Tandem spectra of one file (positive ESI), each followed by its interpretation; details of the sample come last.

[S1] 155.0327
strong (>30%): 155.033 [C7H7O4+ precursor] 137.023 [C7H5O3+]
weak (<5%): 142.986 138.026 135.941 111.035 96.020
-> Composition C7H7O4+; not identified further. Confidence 1.00. Retention 1.0 min.

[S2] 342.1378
strong (>30%): 307.103 [C12H19O9+] 289.092 [C12H17O8+] 249.059 [C9H13O8+] 231.047 145.051 [C6H9O4+] 127.038 [C6H7O3+] 105.017 [C3H5O4+] 85.029 [C4H5O2+]
medium (5-30%): 340.086 325.109 295.063 189.037 163.095 [C7H15O4+] 87.008 [C3H3O3+]
-> C12H24NO10+; most likely C12H20O10 as [M+NH4]+. No structure assigned. Confidence 0.94. Retention 1.1 min.

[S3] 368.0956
strong (>30%): 206.043 [C10H8NO4+] 178.050 [C9H8NO3+]
medium (5-30%): 368.097 [C16H18NO9+ precursor] 160.036 132.043 [C8H6NO+] 127.037 [C6H7O3+]
weak (<5%): 207.049 188.034 179.047 145.046 85.029
-> C16H18NO9+; most likely C16H17NO9 as [M+H]+. No structure assigned. Confidence 0.98. Retention 1.2 min.
Candidates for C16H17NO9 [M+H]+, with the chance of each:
- Xanthurenate-8-O-glucoside, O=C(O)c1cc(O)c2cccc(OC3OC(CO)C(O)C(O)C3O)c2n1: 0.16
- not listed: 0.84

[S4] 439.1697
strong (>30%): 439.170 [C20H27N2O9+ precursor] 160.074 [C10H10NO+]
medium (5-30%): 202.084 [C12H12NO2+] 191.116 [C11H15N2O+] 161.078 148.074 127.036
weak (<5%): 437.153 395.174 391.058 231.049 190.087 [C11H12NO2+] 172.072 146.063
-> C20H27N2O9+; most likely C20H26N2O9 as [M+H]+. No structure assigned. Confidence 0.96. Retention 1.3 min.
Candidates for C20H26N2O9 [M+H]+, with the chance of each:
- CNCCc1c[nH]c2ccc(OC3OC(COC(=O)CC(=O)O)C(O)C(O)C3O)cc12 (in silico): 0.18
- not listed: 0.82

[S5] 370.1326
strong (>30%): 249.059 [C9H13O8+] 231.047 177.053 [C10H9O3+] 145.049 [C6H9O4+] 127.038 [C6H7O3+] 105.017 [C3H5O4+] 85.027 [C4H5O2+]
medium (5-30%): 353.089 250.065 248.074 [C9H14NO7+] 217.048 159.027 [C6H7O5+] 109.028 [C6H5O2+] 97.027 [C5H5O2+]
-> C13H24NO11+; most likely C13H20O11 as [M+NH4]+. No structure assigned. Confidence 0.95. Retention 1.3 min.

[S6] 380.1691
strong (>30%): 380.168 [C19H26NO7+ precursor] 218.117 [C13H16NO2+]
medium (5-30%): 336.146 [C17H22NO6+] 219.118 200.107 [C13H14NO+] 174.090 [C11H12NO+]
weak (<5%): 337.055 229.106 [C11H17O5+] 228.100 214.083 201.109 145.049 [C6H9O4+] 127.042 105.031
-> C19H26NO7+; most likely C19H25NO7 as [M+H]+. No structure assigned. Confidence 0.92. Retention 1.6 min.

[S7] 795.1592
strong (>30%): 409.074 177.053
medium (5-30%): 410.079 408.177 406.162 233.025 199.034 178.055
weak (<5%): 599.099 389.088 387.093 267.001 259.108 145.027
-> Composition C32H36NaO22+; not identified further. Class: Organooxygen compounds. Confidence 0.97. Retention 1.7 min.

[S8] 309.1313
strong (>30%): 205.122 [C13H17O2+] 159.117 [C12H15+]
medium (5-30%): 291.125 [C16H19O5+] 206.123 187.108 177.124 160.117 149.062 137.056 135.080 [C9H11O+] 123.041 121.101 [C9H13+] 105.070 [C8H9+] 95.046
-> Composition C16H21O6+; not identified further. Confidence 0.97. Retention 1.9 min.

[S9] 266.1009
strong (>30%): 266.099 [C13H16NO5+ precursor] 148.061 [C5H10NO4+] 130.049 [C5H8NO3+]
medium (5-30%): 248.089 220.095 [C12H14NO3+] 131.049 102.053 91.053 [C7H7+]
weak (<5%): 236.087 236.034 207.074 195.014 85.026 84.044 [C4H6NO+]
-> Level 3: C13H15NO5 | [M+H]+ | N-Phenylacetylglutamic acid or isomer | O=C(O)CCC(NC(=O)Cc1ccccc1)C(=O)O. Retention 1.9 min.

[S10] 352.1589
strong (>30%): 352.162 [C14H26NO9+ precursor] 249.061 [C9H13O8+] 231.049 145.047 127.036 105.018 [C3H5O4+]
medium (5-30%): 332.066 284.095 [C9H18NO9+] 266.085 [C9H16NO8+] 195.101 [C11H15O3+] 159.025 109.027 [C6H5O2+] 87.008 [C3H3O3+] 85.027 [C4H5O2+]
-> C14H26NO9+; most likely C14H22O9 as [M+NH4]+. No structure assigned. Confidence 0.95. Retention 2.0 min.
Candidates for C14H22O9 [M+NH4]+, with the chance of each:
- CC(C)=CCOC1OC(COC(=O)CC(=O)O)C(O)C(O)C1O (in silico): 0.08
- C=CC(C)(C)OC1OC(COC(=O)CC(=O)O)C(O)C(O)C1O (in silico): 0.03
- not listed: 0.89

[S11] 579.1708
strong (>30%): 579.175 [C27H31O14+ precursor] 433.110 [C21H21O10+] 313.069 [C17H13O6+]
medium (5-30%): 577.312 415.097 397.090 [C21H17O8+] 379.090 367.079 [C20H15O7+] 337.070 [C19H13O6+] 314.075 309.070 284.066 283.052 145.050 [C6H9O4+]
-> [M+H]+ of C27H30O14: Vitexin-2''-O-rhamnoside, CC1OC(OC2C(c3c(O)cc(O)c4c(=O)cc(-c5ccc(O)cc5)oc34)OC(CO)C(O)C2O)C(O)C(O)C1O, or an isomer much like it. Confidence 0.93. Retention 2.4 min.
Candidates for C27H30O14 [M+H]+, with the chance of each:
- Vitexin-2''-O-rhamnoside, CC1OC(OC2C(c3c(O)cc(O)c4c(=O)cc(-c5ccc(O)cc5)oc34)OC(CO)C(O)C2O)C(O)C(O)C1O: 0.27
- CC1OC(OC2C(c3cc(-c4cc(=O)c5c(O)cc(O)cc5o4)ccc3O)OC(CO)C(O)C2O)C(O)C(O)C1O: 0.03
- not listed: 0.70

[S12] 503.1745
strong (>30%): 207.064 [C11H11O4+]
medium (5-30%): 369.113 208.064 175.038 [C10H7O3+] 147.044 [C9H7O2+] 127.038 [C6H7O3+]
weak (<5%): 501.223 351.105 217.159 199.149 197.132 189.167 165.058 137.094
-> C22H31O13+; most likely C22H30O13 as [M+H]+. No structure assigned. Confidence 0.92. Retention 2.4 min.

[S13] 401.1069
strong (>30%): 231.049 [C9H11O7+] 159.028 [C6H7O5+] 153.053 145.048 [C6H9O4+] 127.037
medium (5-30%): 249.059 [C9H13O8+] 163.038 [C9H7O3+] 121.028 [C7H5O2+] 109.027 [C6H5O2+] 105.018 [C3H5O4+] 99.045 [C5H7O2+] 97.026 87.008 [C3H3O3+] 85.026
-> C17H21O11+; most likely C17H20O11 as [M+H]+. No structure assigned. Confidence 0.98. Retention 2.5 min.
Candidates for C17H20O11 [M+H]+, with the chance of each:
- COC(=O)c1ccccc1OC1OC(COC(=O)CC(=O)O)C(O)C(O)C1O (in silico): 0.18
- not listed: 0.82

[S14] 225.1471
strong (>30%): 225.146 [C13H21O3+ precursor] 169.085 [C9H13O3+] 161.130 151.074 [C9H11O2+] 133.063 121.100 [C9H13+] 95.085 [C7H11+]
medium (5-30%): 207.134 165.030 152.076 123.080 [C8H11O+] 121.066 [C8H9O+] 109.065 [C7H9O+] 105.069 [C8H9+]
-> Composition C13H21O3+; not identified further. Confidence 1.00. Retention 2.6 min.

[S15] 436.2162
strong (>30%): 401.178 [C19H29O9+] 135.116 [C10H15+] 93.069 [C7H9+]
medium (5-30%): 434.157 383.171 [C19H27O8+] 249.060 [C9H13O8+] 161.131 [C12H17+] 153.131 145.049 [C6H9O4+] 136.118 127.038 [C6H7O3+] 109.030 [C6H5O2+] 107.084 [C8H11+] 105.018 [C3H5O4+]
-> C19H34NO10+; most likely C19H30O10 as [M+NH4]+. No structure assigned. Confidence 0.98. Retention 2.7 min.
Candidates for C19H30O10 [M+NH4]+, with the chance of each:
- CC(C)C1=CC(OC2OC(COC(=O)CC(=O)O)C(O)C(O)C2O)C(C)(O)CC1: 0.17
- CC(C)(O)C1CC=C(COC2OC(COC(=O)CC(=O)O)C(O)C(O)C2O)CC1 (in silico): 0.03
- not listed: 0.80

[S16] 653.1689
strong (>30%): 347.074 [C17H15O8+]
medium (5-30%): 653.169 [C29H33O17+ precursor] 348.077 332.052 145.046 127.038 [C6H7O3+]
weak (<5%): 349.074 333.055 317.028 [C15H9O8+] 271.080 187.058 85.025
-> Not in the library, but it fragments like Spinacetin 3-gentiobioside (COc1cc(-c2oc3cc(O)c(OC)c(O)c3c(=O)c2OC2OC(COC3OC(CO)C(O)C(O)C3O)C(O)C(O)C2O)ccc1O) offset by -18.0106 = -H2O. Ion formula C29H33O17+. Probably water lost: an anhydro form, or an in-source dehydration ion of the same compound; the site is not known. The link is tentative. Retention 3.0 min.

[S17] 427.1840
strong (>30%): 265.132 [C17H17N2O+] 144.079 [C10H10N+]
medium (5-30%): 407.091 307.148 266.138 [C14H20NO4+] 187.101 186.090 [C12H12NO+] 105.031
weak (<5%): 344.094 335.083 308.145 248.111 [C10H18NO6+] 177.050 81.034 [C5H5O+]
-> C23H27N2O6+; most likely C23H26N2O6 as [M+H]+. No structure assigned. Confidence 0.91. Retention 3.2 min.
Candidates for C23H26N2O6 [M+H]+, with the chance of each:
- O=C(NCCc1cn(C2OC(CO)C(O)C(O)C2O)c2ccccc12)c1ccccc1 (in silico): 0.23
- not listed: 0.77

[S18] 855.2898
strong (>30%): 465.134 [C29H21O6+] 303.085 [C16H15O6+] 245.100 [C11H17O6+] 83.047
medium (5-30%): 693.237 [C33H41O16+] 529.184 466.140 449.147 391.158 [C17H27O10+] 355.138 [C17H23O8+] 345.094 [C18H17O7+] 229.104 209.077 195.029 [C9H7O5+]
-> C39H51O21+; most likely C39H50O21 as [M+H]+. No structure assigned. Confidence 0.91. Retention 3.5 min.

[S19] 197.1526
strong (>30%): 197.153 [C12H21O2+ precursor] 179.142 [C12H19O+] 161.131 [C12H17+]
medium (5-30%): 180.145 174.973 162.134 135.116 [C10H15+] 133.101 [C10H13+] 119.085 [C9H11+] 99.080 [C6H11O+] 97.100 [C7H13+] 95.084 [C7H11+] 83.083 81.069 [C6H9+]
-> Composition C12H21O2+; not identified further. Confidence 1.00. Retention 4.3 min.

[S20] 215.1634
strong (>30%): 197.153 [C12H21O2+] 179.142 [C12H19O+] 161.132 [C12H17+] 95.085 [C7H11+]
medium (5-30%): 215.162 [C12H23O3+ precursor] 162.135 137.131 [C10H17+] 135.115 133.097 121.100 [C9H13+] 119.085 [C9H11+] 97.065 [C6H9O+] 83.084 [C6H11+] 81.069 [C6H9+]
-> Level 3: related to the [M+H]+ ion of 3-hydroxylauric acid, CCCCCCCCCC(O)CC(=O)O, with -H2 (-2.0157 Da). That gives C12H22O3 ([M+H]+). Likely change: two fewer hydrogens (one more ring or double bond). The scaffold is a hypothesis. Retention 4.4 min.

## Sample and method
Organism: Citrus sinensis
Instrument: maXis 4G
Preparation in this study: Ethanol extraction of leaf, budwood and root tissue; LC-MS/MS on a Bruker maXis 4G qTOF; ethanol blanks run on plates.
Sample metadata: genotype: rootstock Cleopatra Mandarin; extract: ethanol; setting: orchard grove; material: Leaf; disease rating: 3; strain: Temple scion
Title: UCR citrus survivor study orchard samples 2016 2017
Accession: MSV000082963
